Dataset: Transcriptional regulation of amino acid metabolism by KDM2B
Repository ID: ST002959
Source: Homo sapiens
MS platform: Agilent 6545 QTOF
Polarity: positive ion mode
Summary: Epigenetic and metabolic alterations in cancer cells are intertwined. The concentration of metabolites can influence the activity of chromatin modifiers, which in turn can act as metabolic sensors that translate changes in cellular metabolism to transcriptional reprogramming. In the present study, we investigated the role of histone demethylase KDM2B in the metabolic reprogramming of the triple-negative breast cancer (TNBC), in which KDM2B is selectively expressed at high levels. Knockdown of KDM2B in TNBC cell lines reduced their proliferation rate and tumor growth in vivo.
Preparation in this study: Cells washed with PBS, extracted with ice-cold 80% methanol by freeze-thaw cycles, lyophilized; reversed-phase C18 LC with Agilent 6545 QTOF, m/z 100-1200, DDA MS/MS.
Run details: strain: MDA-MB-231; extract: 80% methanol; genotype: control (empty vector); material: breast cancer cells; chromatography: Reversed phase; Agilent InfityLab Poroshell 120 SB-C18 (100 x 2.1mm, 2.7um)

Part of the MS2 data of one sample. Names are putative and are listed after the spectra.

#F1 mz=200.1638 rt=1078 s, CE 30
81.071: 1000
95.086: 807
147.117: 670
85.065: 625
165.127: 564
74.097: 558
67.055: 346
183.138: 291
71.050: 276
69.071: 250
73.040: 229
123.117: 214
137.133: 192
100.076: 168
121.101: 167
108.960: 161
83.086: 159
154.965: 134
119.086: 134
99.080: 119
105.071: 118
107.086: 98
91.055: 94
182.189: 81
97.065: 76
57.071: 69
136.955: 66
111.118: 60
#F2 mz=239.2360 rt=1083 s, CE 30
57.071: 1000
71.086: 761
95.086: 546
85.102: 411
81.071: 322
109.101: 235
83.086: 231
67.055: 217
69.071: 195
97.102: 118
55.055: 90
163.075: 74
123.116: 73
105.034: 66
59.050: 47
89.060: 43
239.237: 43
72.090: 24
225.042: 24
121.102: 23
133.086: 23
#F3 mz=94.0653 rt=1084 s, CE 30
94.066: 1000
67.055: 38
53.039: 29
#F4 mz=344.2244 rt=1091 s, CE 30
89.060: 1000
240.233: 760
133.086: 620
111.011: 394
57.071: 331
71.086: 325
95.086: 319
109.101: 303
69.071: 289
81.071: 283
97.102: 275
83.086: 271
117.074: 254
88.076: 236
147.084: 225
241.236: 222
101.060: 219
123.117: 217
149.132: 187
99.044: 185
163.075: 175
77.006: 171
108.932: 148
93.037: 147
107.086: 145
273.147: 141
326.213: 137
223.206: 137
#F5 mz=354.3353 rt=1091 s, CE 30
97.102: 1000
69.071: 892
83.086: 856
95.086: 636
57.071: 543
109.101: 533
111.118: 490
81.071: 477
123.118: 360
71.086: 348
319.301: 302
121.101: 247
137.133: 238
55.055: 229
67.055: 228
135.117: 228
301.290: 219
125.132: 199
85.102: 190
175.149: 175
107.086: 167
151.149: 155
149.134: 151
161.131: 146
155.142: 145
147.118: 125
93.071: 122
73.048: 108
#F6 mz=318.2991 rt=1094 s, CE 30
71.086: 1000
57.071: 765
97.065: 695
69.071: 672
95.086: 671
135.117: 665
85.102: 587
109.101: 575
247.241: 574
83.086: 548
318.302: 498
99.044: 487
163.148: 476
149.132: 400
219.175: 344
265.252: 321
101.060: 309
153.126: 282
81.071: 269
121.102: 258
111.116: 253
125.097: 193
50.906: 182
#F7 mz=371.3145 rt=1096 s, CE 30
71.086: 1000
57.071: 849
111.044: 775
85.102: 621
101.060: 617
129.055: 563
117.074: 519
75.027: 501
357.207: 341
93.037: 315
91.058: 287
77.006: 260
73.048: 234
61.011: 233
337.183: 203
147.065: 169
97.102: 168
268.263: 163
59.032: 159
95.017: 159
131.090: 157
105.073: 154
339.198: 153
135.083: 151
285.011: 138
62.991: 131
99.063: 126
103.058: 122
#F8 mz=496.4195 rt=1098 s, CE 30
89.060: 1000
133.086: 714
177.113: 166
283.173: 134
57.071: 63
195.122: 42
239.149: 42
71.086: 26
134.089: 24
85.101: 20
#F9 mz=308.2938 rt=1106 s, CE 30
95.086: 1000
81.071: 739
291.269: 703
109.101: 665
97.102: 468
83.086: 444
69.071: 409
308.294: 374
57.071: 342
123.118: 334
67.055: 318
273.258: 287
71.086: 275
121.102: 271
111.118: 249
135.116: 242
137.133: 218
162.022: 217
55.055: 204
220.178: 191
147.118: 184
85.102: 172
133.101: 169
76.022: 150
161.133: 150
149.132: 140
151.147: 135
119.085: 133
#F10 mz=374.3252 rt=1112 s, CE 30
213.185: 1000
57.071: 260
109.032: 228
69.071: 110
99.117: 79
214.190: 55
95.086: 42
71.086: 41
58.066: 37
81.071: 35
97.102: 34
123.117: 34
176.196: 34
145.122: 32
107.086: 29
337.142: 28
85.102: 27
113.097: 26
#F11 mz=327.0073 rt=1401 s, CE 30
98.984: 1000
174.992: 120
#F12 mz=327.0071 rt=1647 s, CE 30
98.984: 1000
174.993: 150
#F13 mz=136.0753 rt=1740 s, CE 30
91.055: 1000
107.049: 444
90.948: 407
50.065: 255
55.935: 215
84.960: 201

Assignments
F1 (200.1638): Ion formula C11H22NO2+; adduct and structure open.
F2 (239.2360): Ion formula C16H31O+; adduct and structure open. Likely class: Fatty Acyls.
F3 (94.0653): Ion formula C6H8N+; adduct and structure open.
F4 (344.2244): Ion formula C18H34NO3S+; adduct and structure open.
F5 (354.3353): Ion formula C22H44NO2+; adduct and structure open.
F6 (318.2991): C18H40NO3+; most likely C18H36O3 as [M+NH4]+. No structure assigned.
F7 (371.3145): C22H43O4+; most likely C22H42O4 as [M+H]+. No structure assigned. Likely class: Fatty Acyls.
Ranked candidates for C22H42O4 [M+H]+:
Di(2-ethylhexyl) adipate, CCCCC(CC)COC(=O)CCCCC(=O)OCC(CC)CCCC: 15%
Dioctyl adipate, CCCCCCCCOC(=O)CCCCC(=O)OCCCCCCCC: 5%
6-O-(3-methylbutyl) 1-O-undecyl hexanedioate, CCCCCCCCCCCOC(=O)CCCCC(=O)OCCC(C)C: 4%
6-(14-methylpentadecoxy)-6-oxohexanoic acid, CC(C)CCCCCCCCCCCCCOC(=O)CCCCC(=O)O: 4%
something else: 72%
F8 (496.4195): C26H58NO7+; most likely C26H54O7 as [M+NH4]+. No structure assigned. Likely class: Organooxygen compounds.
Ranked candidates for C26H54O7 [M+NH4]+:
3,6,9,12,15,18-Hexaoxadotriacontan-1-ol, CCCCCCCCCCCCCCOCCOCCOCCOCCOCCOCCO: 30%
CCCCCCCCCCCCC(C)OCCOCCOCCOCCOCCOCCO (in silico): 7%
something else: 63%
F9 (308.2938): Ion formula C20H38NO+; adduct and structure open.
F10 (374.3252): C21H44NO4+; most likely C21H40O4 as [M+NH4]+. No structure assigned. Likely class: Fatty Acyls.
Ranked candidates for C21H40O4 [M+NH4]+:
CCCCC(CC)C(=O)OCC(C)(C)COC(=O)C(CC)CCCC: 24%
1-(2-ethylhexanoyloxy)pentyl 2-ethylhexanoate, CCCCC(OC(=O)C(CC)CCCC)OC(=O)C(CC)CCCC: 5%
CCCC(CCC)C(=O)OCC(C)(C)COC(=O)C(CCC)CCC (in silico): 3%
something else: 68%
F11 (327.0073): Ion formula C9H19Cl3O4P+; adduct and structure open. Likely class: Organic phosphoric acids and derivatives.
Ranked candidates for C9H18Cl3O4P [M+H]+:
Tris(1-chloro-2-propyl)phosphate, CC(CCl)OP(=O)(OC(C)CCl)OC(C)CCl: 28%
Tris(2-chloropropyl) phosphate, CC(Cl)COP(=O)(OCC(C)Cl)OCC(C)Cl: 14%
something else: 58%
F12 (327.0071): Ion formula C9H19Cl3O4P+; adduct and structure open. Likely class: Organic phosphoric acids and derivatives.
Ranked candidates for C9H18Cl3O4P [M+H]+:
Tris(1-chloro-2-propyl)phosphate, CC(CCl)OP(=O)(OC(C)CCl)OC(C)CCl: 28%
bis(1-chloropropan-2-yl) 2-chloropropyl phosphate, CC(Cl)COP(=O)(OC(C)CCl)OC(C)CCl: 5%
Tris(2-chloropropyl) phosphate, CC(Cl)COP(=O)(OCC(C)Cl)OCC(C)Cl: 4%
something else: 63%
F13 (136.0753): Ion formula C8H10NO+; adduct and structure open.
